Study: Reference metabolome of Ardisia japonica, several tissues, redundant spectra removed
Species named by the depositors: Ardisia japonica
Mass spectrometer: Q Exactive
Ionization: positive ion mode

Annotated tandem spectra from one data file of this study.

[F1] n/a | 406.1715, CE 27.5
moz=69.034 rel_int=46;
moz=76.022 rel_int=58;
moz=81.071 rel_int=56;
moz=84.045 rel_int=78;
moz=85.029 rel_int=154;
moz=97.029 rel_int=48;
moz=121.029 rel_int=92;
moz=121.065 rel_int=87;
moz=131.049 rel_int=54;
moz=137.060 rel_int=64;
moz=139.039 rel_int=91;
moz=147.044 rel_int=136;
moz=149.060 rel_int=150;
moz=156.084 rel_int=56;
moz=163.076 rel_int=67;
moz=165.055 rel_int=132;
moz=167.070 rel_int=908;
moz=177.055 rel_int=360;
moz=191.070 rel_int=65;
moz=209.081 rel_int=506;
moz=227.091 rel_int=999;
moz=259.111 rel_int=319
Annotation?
Likely formula C17H24O10 ([M+NH4]+, ion C17H28NO10+).
Ranked candidates for C17H24O10 [M+NH4]+: COc1cc(CCC(=O)O)cc(OC)c1OC1OC(CO)C(O)C(O)C1O (in silico), p=0.16; COc1cc(CCC(=O)OC2OC(CO)C(O)C(O)C2O)cc(OC)c1O (in silico), p=0.03; none of these, p=0.81

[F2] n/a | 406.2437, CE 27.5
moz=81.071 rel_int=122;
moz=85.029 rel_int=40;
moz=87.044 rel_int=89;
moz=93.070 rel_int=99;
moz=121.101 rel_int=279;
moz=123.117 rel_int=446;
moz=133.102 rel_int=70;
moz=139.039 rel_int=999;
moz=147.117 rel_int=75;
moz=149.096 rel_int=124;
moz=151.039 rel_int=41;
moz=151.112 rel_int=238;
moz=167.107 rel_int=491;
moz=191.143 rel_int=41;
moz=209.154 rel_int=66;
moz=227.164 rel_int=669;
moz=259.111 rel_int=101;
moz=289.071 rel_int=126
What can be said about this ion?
Fragments: 227.164 C13H23O3+, 167.107 C10H15O2+, 139.039 C7H7O3+. Likely formula C19H32O8 ([M+NH4]+, ion C19H36NO8+).

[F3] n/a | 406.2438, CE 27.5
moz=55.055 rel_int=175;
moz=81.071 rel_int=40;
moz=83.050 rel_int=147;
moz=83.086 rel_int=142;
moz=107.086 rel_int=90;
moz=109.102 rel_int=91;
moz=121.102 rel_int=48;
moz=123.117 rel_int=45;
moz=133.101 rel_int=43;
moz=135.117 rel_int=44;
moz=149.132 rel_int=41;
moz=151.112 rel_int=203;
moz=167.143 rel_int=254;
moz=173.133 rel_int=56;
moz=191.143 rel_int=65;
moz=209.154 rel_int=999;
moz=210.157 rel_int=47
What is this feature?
Likely formula C19H32O8 ([M+NH4]+, ion C19H36NO8+).

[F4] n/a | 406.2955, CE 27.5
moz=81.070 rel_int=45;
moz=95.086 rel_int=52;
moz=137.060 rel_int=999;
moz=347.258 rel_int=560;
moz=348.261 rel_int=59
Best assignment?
Composition C24H40NO4+; not identified further. Likely class: Phenol esters.

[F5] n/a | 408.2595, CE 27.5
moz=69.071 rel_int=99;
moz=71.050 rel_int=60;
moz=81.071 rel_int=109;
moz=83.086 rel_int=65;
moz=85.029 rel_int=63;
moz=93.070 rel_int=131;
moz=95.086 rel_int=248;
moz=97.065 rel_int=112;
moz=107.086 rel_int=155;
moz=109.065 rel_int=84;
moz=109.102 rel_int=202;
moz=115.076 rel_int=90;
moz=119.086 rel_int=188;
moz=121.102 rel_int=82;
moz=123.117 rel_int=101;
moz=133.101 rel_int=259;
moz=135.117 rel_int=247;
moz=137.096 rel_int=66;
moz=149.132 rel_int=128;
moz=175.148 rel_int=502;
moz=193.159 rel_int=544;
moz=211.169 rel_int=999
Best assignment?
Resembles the [M+NH4]+ spectrum of a known compound (CC(=O)CCC1=C(C)C(OC2OC(CO)C(O)C(O)C2O)C(O)CC1(C)C, m/z 406.2435); the precursor differs by +H2. Formula C19H34O8, [M+NH4]+. Treat the relationship as a lead only.

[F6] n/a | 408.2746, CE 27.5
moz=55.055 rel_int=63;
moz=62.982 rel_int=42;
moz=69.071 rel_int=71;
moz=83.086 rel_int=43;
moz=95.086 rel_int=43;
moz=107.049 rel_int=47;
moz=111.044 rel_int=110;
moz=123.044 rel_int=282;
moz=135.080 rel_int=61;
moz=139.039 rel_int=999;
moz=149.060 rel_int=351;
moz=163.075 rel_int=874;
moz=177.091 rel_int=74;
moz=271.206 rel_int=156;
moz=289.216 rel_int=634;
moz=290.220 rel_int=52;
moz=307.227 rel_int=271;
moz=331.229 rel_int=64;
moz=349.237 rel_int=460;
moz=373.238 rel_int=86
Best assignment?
Fragment formulas: 163.075 C10H11O2+, 139.039 C7H7O3+. Likely formula C23H34O5 ([M+NH4]+, ion C23H38NO5+).

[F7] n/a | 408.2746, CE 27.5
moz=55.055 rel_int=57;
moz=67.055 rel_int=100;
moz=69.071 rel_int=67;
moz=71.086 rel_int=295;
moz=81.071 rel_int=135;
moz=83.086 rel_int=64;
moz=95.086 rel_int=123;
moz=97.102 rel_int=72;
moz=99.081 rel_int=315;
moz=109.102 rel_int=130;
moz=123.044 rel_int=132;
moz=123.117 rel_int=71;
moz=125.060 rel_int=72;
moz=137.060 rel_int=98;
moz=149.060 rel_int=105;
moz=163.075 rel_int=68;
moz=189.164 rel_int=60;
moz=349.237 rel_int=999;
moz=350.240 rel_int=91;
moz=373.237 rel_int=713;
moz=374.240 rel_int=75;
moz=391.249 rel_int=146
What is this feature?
Peaks explained: 373.237 C23H33O4+, 349.237 C21H33O4+. Likely formula C23H34O5 ([M+NH4]+, ion C23H38NO5+).
Ranked candidates for C23H34O5 [M+NH4]+: CCCCCC(=O)CCCCCCCC(=O)Cc1cc(O)cc(OC(C)=O)c1 (in silico), p=0.12; none of these, p=0.88

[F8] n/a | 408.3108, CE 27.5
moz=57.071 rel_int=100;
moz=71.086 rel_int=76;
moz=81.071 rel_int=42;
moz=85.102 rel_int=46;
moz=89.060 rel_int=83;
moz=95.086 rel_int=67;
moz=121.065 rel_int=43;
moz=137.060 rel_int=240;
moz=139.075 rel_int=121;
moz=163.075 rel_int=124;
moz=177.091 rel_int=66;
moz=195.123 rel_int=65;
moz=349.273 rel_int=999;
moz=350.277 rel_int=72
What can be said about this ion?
Assigned ions: 349.273 C22H37O3+, 137.060 C8H9O2+. Likely formula C24H38O4 ([M+NH4]+, ion C24H42NO4+).

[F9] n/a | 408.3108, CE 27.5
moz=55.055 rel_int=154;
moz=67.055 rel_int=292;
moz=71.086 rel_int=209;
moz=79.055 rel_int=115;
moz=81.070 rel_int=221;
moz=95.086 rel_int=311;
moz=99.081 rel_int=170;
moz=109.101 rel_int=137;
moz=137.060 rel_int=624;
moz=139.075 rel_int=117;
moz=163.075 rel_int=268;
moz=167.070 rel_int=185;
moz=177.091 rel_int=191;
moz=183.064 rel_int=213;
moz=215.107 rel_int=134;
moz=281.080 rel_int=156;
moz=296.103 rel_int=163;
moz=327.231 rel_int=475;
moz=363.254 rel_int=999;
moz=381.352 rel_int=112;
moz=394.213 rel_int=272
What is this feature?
Fragment formulas: 363.254 C22H35O4+, 327.231 C22H31O2+, 137.060 C8H9O2+. Composition C24H42NO4+; not identified further.

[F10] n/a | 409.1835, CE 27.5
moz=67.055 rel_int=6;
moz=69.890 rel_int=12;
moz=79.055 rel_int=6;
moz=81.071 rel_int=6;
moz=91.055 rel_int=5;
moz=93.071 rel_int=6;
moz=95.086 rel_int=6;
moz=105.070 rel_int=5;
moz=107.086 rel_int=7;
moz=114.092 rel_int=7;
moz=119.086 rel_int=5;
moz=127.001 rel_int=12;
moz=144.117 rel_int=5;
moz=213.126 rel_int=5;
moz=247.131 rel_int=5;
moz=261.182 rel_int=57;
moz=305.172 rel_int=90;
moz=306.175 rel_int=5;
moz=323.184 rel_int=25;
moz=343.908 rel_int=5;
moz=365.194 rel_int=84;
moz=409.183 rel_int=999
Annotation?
Likely formula C19H30O8 ([M+Na]+, ion C19H30NaO8+).

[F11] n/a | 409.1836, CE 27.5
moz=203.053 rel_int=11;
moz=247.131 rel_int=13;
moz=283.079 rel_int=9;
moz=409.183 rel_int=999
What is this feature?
Main product ions: 247.131 C13H20NaO3+, 203.053 C6H12NaO6+. Likely formula C19H30O8 ([M+Na]+, ion C19H30NaO8+).
Ranked candidates for C19H30O8 [M+Na]+: Citroside A, CC(=O)C=C=C1C(C)(C)CC(O)CC1(C)OC1OC(CO)C(O)C(O)C1O, p=0.10; CC(=O)CCC1=C(C)C(=O)C(OC2OC(CO)C(O)C(O)C2O)CC1(C)C, p=0.08; CC(=O)C=CC12OC(CC1(C)C)CC2(C)OC1OC(CO)C(O)C(O)C1O, p=0.07; CC(=O)C=CC1C2(C)COC1(C)CC(OC1OC(CO)C(O)C(O)C1O)C2, p=0.06; none of these, p=0.69

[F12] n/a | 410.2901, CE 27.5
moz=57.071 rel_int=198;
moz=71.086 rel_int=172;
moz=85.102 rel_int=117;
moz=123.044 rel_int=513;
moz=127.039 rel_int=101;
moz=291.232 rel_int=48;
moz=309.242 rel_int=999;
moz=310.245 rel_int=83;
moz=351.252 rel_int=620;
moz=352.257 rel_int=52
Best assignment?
Likely formula C23H36O5 ([M+NH4]+, ion C23H40NO5+). Likely class: Phenol esters.

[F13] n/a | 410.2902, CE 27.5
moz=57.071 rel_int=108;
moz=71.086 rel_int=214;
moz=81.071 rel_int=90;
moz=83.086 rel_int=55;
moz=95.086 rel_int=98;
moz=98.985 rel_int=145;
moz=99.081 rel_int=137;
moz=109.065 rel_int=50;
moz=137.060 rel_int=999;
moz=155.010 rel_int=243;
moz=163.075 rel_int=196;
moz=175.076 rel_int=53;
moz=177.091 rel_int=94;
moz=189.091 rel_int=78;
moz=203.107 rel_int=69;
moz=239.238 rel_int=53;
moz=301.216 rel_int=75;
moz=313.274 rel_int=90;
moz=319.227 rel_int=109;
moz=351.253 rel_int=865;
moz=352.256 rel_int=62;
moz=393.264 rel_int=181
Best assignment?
Fragment formulas: 351.253 C21H35O4+, 163.075 C10H11O2+, 137.060 C8H9O2+, 71.086 C5H11+. Likely formula C23H36O5 ([M+NH4]+, ion C23H40NO5+).

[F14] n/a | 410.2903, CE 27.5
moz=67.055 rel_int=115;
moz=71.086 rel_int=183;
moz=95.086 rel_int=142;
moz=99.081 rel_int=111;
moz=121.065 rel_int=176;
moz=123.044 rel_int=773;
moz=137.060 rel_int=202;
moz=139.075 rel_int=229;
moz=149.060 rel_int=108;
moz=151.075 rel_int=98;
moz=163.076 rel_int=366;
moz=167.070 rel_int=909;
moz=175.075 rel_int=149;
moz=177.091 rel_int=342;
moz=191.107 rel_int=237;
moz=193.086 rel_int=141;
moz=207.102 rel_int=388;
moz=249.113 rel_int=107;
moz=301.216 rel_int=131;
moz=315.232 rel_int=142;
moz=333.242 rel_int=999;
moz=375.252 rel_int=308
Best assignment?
Main product ions: 333.242 C21H33O3+, 167.070 C9H11O3+. Composition C23H40NO5+; not identified further.

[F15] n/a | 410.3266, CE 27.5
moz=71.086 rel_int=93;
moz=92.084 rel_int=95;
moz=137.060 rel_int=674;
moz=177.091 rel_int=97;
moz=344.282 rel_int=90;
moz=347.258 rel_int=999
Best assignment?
Composition C24H44NO4+; not identified further.
Ranked candidates for C24H40O4 [M+NH4]+: 2-(3,4-dihydroxyphenyl)ethyl hexadecanoate, CCCCCCCCCCCCCCCC(=O)OCCc1ccc(O)c(O)c1, p=0.20; (4-hydroxy-3-methoxyphenyl)methyl hexadecanoate, CCCCCCCCCCCCCCCC(=O)OCc1ccc(O)c(OC)c1, p=0.03; none of these, p=0.77

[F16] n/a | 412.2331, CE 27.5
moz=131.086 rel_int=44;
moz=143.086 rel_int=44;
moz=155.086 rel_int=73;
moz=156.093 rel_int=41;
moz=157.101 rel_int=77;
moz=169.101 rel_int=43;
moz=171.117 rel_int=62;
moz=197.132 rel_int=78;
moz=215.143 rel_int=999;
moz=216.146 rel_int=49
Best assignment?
Peaks explained: 215.143 C15H19O+, 197.132 C15H17+, 171.117 C13H15+, 157.101 C12H13+, 155.086 C12H11+, 131.086 C10H11+. Likely formula C21H30O7 ([M+NH4]+, ion C21H34NO7+).

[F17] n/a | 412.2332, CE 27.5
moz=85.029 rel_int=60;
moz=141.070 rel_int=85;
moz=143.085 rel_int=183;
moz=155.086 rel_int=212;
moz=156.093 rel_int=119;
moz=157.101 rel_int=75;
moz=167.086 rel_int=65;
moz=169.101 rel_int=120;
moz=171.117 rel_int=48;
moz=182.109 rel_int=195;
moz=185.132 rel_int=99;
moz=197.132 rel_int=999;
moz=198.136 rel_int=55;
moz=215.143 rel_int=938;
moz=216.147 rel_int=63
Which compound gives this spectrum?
Main product ions: 215.143 C15H19O+, 197.132 C15H17+, 155.086 C12H11+. Likely formula C21H30O7 ([M+NH4]+, ion C21H34NO7+).

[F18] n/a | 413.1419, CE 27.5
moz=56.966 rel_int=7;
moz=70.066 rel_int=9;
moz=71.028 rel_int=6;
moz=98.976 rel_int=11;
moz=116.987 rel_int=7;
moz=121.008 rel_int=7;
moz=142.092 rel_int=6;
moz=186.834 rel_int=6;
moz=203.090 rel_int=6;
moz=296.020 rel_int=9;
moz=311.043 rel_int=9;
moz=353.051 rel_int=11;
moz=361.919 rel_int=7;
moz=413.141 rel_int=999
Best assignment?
Unknown.

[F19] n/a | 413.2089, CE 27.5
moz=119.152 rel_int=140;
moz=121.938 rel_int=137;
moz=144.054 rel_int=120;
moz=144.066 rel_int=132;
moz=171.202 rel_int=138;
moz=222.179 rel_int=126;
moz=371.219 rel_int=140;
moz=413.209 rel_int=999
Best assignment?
Unassigned.

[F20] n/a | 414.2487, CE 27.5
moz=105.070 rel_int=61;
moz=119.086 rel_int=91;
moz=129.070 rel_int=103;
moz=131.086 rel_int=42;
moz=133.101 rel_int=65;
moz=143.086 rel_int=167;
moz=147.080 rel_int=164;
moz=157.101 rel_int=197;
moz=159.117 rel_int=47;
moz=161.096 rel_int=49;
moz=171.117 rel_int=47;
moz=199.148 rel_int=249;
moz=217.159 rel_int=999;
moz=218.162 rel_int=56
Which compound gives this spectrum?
Likely formula C21H32O7 ([M+NH4]+, ion C21H36NO7+).

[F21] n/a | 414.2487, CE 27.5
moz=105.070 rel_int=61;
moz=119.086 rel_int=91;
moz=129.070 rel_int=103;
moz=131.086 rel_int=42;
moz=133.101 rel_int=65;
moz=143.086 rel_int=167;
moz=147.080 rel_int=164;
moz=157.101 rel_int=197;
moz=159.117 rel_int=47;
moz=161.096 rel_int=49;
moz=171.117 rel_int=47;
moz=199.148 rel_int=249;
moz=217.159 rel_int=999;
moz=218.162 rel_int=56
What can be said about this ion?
Fragment formulas: 217.159 C15H21O+, 199.148 C15H19+. Likely formula C21H32O7 ([M+NH4]+, ion C21H36NO7+).

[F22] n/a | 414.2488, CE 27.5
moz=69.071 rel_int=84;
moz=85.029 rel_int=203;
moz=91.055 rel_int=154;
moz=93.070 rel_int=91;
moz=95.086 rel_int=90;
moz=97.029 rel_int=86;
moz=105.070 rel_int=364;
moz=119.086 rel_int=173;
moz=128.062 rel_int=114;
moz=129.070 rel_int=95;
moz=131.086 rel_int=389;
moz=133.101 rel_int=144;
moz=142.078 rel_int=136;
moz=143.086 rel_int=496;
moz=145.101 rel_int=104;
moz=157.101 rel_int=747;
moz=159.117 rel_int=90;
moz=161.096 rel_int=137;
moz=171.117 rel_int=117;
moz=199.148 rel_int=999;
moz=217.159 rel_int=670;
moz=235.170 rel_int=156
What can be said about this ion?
Fragments: 217.159 C15H21O+, 199.148 C15H19+, 157.101 C12H13+, 143.086 C11H11+, 131.086 C10H11+, 105.070 C8H9+. Likely formula C21H32O7 ([M+NH4]+, ion C21H36NO7+).

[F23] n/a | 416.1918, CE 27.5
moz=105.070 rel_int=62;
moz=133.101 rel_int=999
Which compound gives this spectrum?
Likely formula C19H26O9 ([M+NH4]+, ion C19H30NO9+).
Ranked candidates for C19H26O9 [M+NH4]+: CC(C)c1ccc(COC2OC(COC(=O)CC(=O)O)C(O)C(O)C2O)cc1 (in silico), p=0.16; none of these, p=0.84

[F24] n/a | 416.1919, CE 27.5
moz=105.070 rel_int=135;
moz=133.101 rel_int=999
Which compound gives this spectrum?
Likely formula C19H26O9 ([M+NH4]+, ion C19H30NO9+).
Ranked candidates for C19H26O9 [M+NH4]+: CC(C)c1ccc(COC2OC(COC(=O)CC(=O)O)C(O)C(O)C2O)cc1 (in silico), p=0.16; none of these, p=0.84

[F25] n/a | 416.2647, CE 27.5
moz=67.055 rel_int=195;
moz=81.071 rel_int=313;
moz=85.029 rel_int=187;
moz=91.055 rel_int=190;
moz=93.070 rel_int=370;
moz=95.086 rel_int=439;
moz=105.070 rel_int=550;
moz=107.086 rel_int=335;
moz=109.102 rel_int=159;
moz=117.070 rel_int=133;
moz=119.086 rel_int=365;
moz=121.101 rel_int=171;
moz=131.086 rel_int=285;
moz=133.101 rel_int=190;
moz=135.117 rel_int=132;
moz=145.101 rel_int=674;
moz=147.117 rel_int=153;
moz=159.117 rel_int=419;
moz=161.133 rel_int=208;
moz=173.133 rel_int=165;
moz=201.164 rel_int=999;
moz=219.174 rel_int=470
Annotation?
Likely formula C21H34O7 ([M+NH4]+, ion C21H38NO7+).
